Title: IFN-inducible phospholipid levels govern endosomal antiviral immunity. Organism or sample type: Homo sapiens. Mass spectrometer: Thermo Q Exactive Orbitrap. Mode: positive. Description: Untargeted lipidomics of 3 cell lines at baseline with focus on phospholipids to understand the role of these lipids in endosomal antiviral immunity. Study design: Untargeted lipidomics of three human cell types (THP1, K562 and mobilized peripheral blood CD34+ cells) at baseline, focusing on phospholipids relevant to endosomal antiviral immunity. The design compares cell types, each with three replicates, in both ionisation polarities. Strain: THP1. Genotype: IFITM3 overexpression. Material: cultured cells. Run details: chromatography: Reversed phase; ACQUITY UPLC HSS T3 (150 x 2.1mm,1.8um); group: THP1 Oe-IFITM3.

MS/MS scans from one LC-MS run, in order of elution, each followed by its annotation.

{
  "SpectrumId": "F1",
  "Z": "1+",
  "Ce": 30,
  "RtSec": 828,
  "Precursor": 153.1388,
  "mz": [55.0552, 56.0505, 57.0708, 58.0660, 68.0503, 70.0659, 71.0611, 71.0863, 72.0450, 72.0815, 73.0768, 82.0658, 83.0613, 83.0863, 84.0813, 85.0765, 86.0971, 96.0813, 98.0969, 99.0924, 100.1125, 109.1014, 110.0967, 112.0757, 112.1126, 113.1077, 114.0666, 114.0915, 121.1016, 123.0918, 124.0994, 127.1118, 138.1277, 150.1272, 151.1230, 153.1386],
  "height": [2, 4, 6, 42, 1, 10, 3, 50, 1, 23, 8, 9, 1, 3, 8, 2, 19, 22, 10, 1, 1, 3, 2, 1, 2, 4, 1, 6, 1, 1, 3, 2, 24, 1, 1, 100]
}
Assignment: Ion formula C9H17N2+; adduct and structure open.
Peaks:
- m/z 55.0552 C4H7+ loss of C5H10N2
- m/z 56.0505 C3H6N+ loss of C6H11N
- m/z 57.0708 C4H9+ loss of C5H8N2
- m/z 58.0660 C3H8N+ loss of C6H9N
- m/z 70.0659 C4H8N+ loss of C5H9N
- m/z 71.0611 C3H7N2+ loss of C6H10
- m/z 71.0863 C5H11+ loss of C4H6N2
- m/z 72.0815 C4H10N+ loss of C5H7N
- m/z 73.0768 C3H9N2+ loss of C6H8
- m/z 82.0658 C5H8N+ loss of C4H9N
- m/z 83.0863 C6H11+ loss of C3H6N2
- m/z 84.0813 C5H10N+ loss of C4H7N
- m/z 86.0971 C5H12N+ loss of C4H5N
- m/z 96.0813 C6H10N+ loss of C3H7N
- m/z 98.0969 C6H12N+ loss of C3H5N
- m/z 109.1014 C8H13+ loss of CH4N2
- m/z 110.0967 C7H12N+ loss of C2H5N
- m/z 112.1126 C7H14N+ loss of C2H3N
- m/z 113.1077 C6H13N2+ loss of C3H4
- m/z 153.1386 precursor

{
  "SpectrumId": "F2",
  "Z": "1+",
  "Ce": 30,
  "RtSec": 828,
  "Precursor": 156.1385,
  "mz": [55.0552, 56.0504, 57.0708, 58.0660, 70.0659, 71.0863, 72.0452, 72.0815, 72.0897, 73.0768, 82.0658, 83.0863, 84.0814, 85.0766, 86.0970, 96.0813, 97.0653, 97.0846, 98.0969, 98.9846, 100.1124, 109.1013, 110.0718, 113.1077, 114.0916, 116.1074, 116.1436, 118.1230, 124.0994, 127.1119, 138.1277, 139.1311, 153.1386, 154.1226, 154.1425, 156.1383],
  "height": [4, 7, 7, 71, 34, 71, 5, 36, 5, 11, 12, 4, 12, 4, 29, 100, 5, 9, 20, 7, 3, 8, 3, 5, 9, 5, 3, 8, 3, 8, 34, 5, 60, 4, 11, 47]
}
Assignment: Ion formula C9H18NO+; adduct and structure open.
Peaks:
- m/z 56.0504 C3H6N+
- m/z 57.0708 C4H9+ loss of C5H9NO
- m/z 58.0660 C3H8N+ loss of C6H10O
- m/z 70.0659 C4H8N+ loss of C5H10O
- m/z 71.0863 C5H11+ loss of C4H7NO
- m/z 72.0452 C3H6NO+ loss of C6H12
- m/z 72.0815 C4H10N+ loss of C5H8O
- m/z 82.0658 C5H8N+ loss of C4H10O
- m/z 83.0863 C6H11+ loss of C3H7NO
- m/z 84.0814 C5H10N+ loss of C4H8O
- m/z 86.0970 C5H12N+ loss of C4H6O
- m/z 96.0813 C6H10N+ loss of C3H8O
- m/z 97.0653 C6H9O+ loss of C3H9N
- m/z 98.0969 C6H12N+ loss of C3H6O
- m/z 109.1013 C8H13+ loss of CH5NO
- m/z 114.0916 C6H12NO+ loss of C3H6
- m/z 116.1074 C6H14NO+ loss of C3H4
- m/z 118.1230 C6H16NO+ loss of C3H2
- m/z 127.1119 C8H15O+ loss of CH3N
- m/z 138.1277 C9H16N+ loss of H2O
- m/z 156.1383 precursor

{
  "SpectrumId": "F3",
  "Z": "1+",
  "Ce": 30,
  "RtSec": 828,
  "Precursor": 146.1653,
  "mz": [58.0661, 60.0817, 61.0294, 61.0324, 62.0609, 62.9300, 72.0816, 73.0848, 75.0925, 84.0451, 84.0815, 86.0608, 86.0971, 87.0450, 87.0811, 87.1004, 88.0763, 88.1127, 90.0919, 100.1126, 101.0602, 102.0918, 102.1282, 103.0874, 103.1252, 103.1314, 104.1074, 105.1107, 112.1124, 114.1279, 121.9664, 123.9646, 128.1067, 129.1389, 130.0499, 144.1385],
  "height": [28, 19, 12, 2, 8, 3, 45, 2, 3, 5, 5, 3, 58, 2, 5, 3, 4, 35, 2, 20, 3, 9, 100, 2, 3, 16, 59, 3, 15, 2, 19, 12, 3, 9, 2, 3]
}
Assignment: C7H20N3+; most likely C7H19N3 as [M+H]+. No structure assigned. Likely class: Organonitrogen compounds.
Possible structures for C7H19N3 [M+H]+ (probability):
- spermidine, NCCCCNCCCN: 0.49
- other: 0.51
Peaks:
- m/z 58.0661 C3H8N+ loss of C4H12N2
- m/z 60.0817 C3H10N+ loss of C4H10N2
- m/z 72.0816 C4H10N+ loss of C3H10N2
- m/z 86.0971 C5H12N+ loss of C2H8N2
- m/z 88.1127 C5H14N+ loss of C2H6N2
- m/z 100.1126 C6H14N+ loss of CH6N2
- m/z 102.1282 C6H16N+ loss of CH4N2
- m/z 129.1389 C7H17N2+ loss of NH3

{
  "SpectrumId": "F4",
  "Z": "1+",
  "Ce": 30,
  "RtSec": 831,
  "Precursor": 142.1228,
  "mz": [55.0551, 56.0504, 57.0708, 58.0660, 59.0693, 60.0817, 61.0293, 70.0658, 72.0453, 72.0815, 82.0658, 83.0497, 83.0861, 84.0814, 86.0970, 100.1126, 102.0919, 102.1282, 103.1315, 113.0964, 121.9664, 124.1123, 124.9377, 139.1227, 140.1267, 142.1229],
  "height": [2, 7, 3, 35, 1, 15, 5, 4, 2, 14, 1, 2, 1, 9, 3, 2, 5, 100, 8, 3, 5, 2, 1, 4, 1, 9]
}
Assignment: Ion formula C8H16NO+; adduct and structure open.
Peaks:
- m/z 56.0504 C3H6N+ loss of C5H10O
- m/z 58.0660 C3H8N+ loss of C5H8O
- m/z 60.0817 C3H10N+ loss of C5H6O
- m/z 72.0815 C4H10N+ loss of C4H6O
- m/z 84.0814 C5H10N+ loss of C3H6O
- m/z 102.0919 C5H12NO+ loss of C3H4
- m/z 142.1229 precursor

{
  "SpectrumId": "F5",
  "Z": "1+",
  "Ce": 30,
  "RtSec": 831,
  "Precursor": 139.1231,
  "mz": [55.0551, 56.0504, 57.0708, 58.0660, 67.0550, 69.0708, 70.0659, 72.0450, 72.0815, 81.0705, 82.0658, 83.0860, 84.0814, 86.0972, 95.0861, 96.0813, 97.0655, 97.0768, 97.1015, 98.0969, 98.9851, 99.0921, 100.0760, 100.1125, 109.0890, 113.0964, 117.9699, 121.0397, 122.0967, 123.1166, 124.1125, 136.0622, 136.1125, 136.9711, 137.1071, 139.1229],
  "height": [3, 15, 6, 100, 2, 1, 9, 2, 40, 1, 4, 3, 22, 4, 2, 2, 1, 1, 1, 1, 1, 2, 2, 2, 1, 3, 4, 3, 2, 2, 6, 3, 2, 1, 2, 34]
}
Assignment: Ion formula C8H15N2+; adduct and structure open.
Peaks:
- m/z 56.0504 C3H6N+ loss of C5H9N
- m/z 57.0708 C4H9+ loss of C4H6N2
- m/z 58.0660 C3H8N+ loss of C5H7N
- m/z 70.0659 C4H8N+ loss of C4H7N
- m/z 72.0815 C4H10N+ loss of C4H5N
- m/z 82.0658 C5H8N+ loss of C3H7N
- m/z 84.0814 C5H10N+ loss of C3H5N
- m/z 86.0972 C5H12N+ loss of C3H3N
- m/z 139.1229 precursor

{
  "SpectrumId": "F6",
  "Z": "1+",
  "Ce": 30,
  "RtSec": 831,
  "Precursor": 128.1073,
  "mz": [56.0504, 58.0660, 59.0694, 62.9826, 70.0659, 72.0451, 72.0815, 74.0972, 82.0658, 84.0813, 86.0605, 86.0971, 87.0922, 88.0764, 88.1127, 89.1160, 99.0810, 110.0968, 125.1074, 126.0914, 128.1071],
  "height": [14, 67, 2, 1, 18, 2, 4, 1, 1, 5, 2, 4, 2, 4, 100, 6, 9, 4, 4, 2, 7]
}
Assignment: Ion formula C7H14NO+; adduct and structure open.
Peaks:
- m/z 56.0504 C3H6N+ loss of C4H8O
- m/z 58.0660 C3H8N+ loss of C4H6O
- m/z 70.0659 C4H8N+ loss of C3H6O
- m/z 72.0815 C4H10N+ loss of C3H4O
- m/z 84.0813 C5H10N+ loss of C2H4O
- m/z 86.0971 C5H12N+ loss of C2H2O
- m/z 99.0810 C6H11O+ loss of CH3N
- m/z 128.1071 precursor

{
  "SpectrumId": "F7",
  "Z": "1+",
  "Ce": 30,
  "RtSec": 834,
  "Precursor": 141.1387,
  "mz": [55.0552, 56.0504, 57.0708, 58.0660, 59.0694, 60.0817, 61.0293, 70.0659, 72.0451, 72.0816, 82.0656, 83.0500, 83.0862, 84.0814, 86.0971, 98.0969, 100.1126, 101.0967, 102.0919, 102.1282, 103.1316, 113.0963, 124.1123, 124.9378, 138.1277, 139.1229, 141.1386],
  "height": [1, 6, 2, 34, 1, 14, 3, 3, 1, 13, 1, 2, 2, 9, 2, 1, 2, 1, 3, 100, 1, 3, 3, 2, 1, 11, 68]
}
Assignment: Ion formula C8H17N2+; adduct and structure open.
Peaks:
- m/z 56.0504 C3H6N+ loss of C5H11N
- m/z 58.0660 C3H8N+ loss of C5H9N
- m/z 60.0817 C3H10N+ loss of C5H7N
- m/z 72.0816 C4H10N+ loss of C4H7N
- m/z 84.0814 C5H10N+ loss of C3H7N
- m/z 102.1282 C6H16N+ loss of C2HN
- m/z 141.1386 precursor

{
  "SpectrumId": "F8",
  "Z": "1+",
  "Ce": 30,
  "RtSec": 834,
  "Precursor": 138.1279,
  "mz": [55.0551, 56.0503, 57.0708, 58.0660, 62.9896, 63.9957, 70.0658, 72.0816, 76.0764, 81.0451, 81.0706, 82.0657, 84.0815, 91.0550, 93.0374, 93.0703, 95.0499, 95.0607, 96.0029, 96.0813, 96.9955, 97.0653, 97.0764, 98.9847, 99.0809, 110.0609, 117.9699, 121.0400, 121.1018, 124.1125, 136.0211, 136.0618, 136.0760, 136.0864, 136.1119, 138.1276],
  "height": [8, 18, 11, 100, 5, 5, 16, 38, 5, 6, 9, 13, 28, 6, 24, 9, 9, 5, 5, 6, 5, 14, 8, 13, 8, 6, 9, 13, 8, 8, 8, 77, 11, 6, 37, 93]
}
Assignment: Ion formula C9H16N+; adduct and structure open.
Peaks:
- m/z 55.0551 C4H7+ loss of C5H9N
- m/z 56.0503 C3H6N+ loss of C6H10
- m/z 57.0708 C4H9+ loss of C5H7N
- m/z 58.0660 C3H8N+ loss of C6H8
- m/z 70.0658 C4H8N+ loss of C5H8
- m/z 72.0816 C4H10N+ loss of C5H6
- m/z 81.0706 C6H9+ loss of C3H7N
- m/z 82.0657 C5H8N+ loss of C4H8
- m/z 84.0815 C5H10N+ loss of C4H6
- m/z 93.0703 C7H9+ loss of C2H7N
- m/z 96.0813 C6H10N+ loss of C3H6
- m/z 121.1018 C9H13+ loss of NH3
- m/z 124.1125 C8H14N+ loss of CH2
- m/z 138.1276 precursor
